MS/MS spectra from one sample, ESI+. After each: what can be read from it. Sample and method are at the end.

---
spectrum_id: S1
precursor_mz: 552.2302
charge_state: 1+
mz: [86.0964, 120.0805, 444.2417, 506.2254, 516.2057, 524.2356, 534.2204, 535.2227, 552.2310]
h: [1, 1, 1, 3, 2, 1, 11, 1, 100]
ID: Formula C26H27F2N9O3 ([M+H]+), rings plus double bonds: 17. No structure assigned. Retention 236 s.
Annotated peaks: m/z 552.2310 C26H28F2N9O3+ precursor; m/z 534.2204 C26H26F2N9O2+ loss of H2O; m/z 524.2356 C25H28F2N9O2+ loss of CO; m/z 516.2057 C26H24F2N9O+ loss of 2 H2O; m/z 506.2254 C25H26F2N9O+ loss of CH2O2; m/z 120.0805 C8H10N+; m/z 86.0964 C5H12N+

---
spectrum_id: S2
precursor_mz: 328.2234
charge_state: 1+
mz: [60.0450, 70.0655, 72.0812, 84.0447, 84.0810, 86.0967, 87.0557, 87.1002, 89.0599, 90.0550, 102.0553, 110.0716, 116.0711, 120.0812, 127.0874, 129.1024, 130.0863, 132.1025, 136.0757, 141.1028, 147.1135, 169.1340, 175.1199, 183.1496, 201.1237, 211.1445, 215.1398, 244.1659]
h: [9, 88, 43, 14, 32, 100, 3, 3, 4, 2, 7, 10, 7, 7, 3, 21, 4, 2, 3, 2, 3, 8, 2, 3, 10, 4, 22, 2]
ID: Ion C16H30N3O4+, likely [M+H]+ of C16H29N3O4; structure open. Estimated probability 0.97. Retention 146 s.
Annotated peaks: m/z 215.1398 C10H19N2O3+ loss of C6H11NO; m/z 201.1237 C9H17N2O3+ loss of C7H13NO; m/z 169.1340 C9H17N2O+ loss of C7H13NO3; m/z 129.1024 C6H13N2O+ loss of C10H17NO3; m/z 120.0812 C8H10N+; m/z 116.0711 C5H10NO2+; m/z 110.0716 C5H8N3+; m/z 102.0553 C4H8NO2+; m/z 86.0967 C5H12N+; m/z 84.0810 C5H10N+; m/z 84.0447 C4H6NO+; m/z 72.0812 C4H10N+; m/z 70.0655 C4H8N+; m/z 60.0450 C2H6NO+

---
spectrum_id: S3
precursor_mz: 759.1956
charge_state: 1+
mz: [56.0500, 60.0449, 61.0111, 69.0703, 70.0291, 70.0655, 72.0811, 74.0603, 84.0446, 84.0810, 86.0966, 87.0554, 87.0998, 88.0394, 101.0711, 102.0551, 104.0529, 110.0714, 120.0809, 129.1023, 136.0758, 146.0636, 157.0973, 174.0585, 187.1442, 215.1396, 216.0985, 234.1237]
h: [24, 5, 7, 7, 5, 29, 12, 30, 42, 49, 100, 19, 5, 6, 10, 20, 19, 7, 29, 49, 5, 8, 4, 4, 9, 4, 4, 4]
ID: Ion C24H43N2O23S+; neutral C24H42N2O23S, RDBE 5; structure open. Retention 242 s.
Annotated peaks: m/z 187.1442 C9H19N2O2+; m/z 174.0585 C7H12NO2S+; m/z 157.0973 C7H13N2O2+; m/z 146.0636 C6H12NOS+; m/z 136.0758 C8H10NO+; m/z 129.1023 C6H13N2O+; m/z 120.0809 C8H10N+; m/z 104.0529 C4H10NS+; m/z 102.0551 C4H8NO2+; m/z 101.0711 C4H9N2O+; m/z 88.0394 C3H6NO2+; m/z 87.0554 C3H7N2O+; m/z 86.0966 C5H12N+; m/z 84.0810 C5H10N+; m/z 84.0446 C4H6NO+; m/z 74.0603 C3H8NO+; m/z 72.0811 C4H10N+; m/z 70.0655 C4H8N+; m/z 70.0291 C3H4NO+; m/z 69.0703 C5H9+; m/z 61.0111 C2H5S+; m/z 60.0449 C2H6NO+; m/z 56.0500 C3H6N+

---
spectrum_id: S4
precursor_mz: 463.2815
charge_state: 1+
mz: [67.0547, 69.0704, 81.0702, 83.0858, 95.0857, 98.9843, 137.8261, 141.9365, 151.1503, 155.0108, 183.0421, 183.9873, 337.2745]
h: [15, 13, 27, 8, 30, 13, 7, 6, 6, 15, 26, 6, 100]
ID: Ion C23H44O7P+, likely [M+H]+ of C23H43O7P; structure open. Class: Glycerophospholipids. Estimated probability 0.96. Retention 413 s.
Possible structures for C23H43O7P [M+H]+ (probability): CCCCCC=CCC=CCCCCCCCC(=O)OCC(O)COP(=O)(O)OCC, p=0.50; CCCCCC=CCC=CCCCCCCCC(=O)OC(CO)COP(=O)(O)OCC (in silico), p=0.03; none of these, p=0.47
Annotated peaks: m/z 337.2745 C21H37O3+ loss of C2H7O4P; m/z 183.0421 C5H12O5P+; m/z 155.0108 C3H8O5P+; m/z 98.9843 H4O4P+; m/z 95.0857 C7H11+; m/z 83.0858 C6H11+; m/z 81.0702 C6H9+; m/z 69.0704 C5H9+; m/z 67.0547 C5H7+
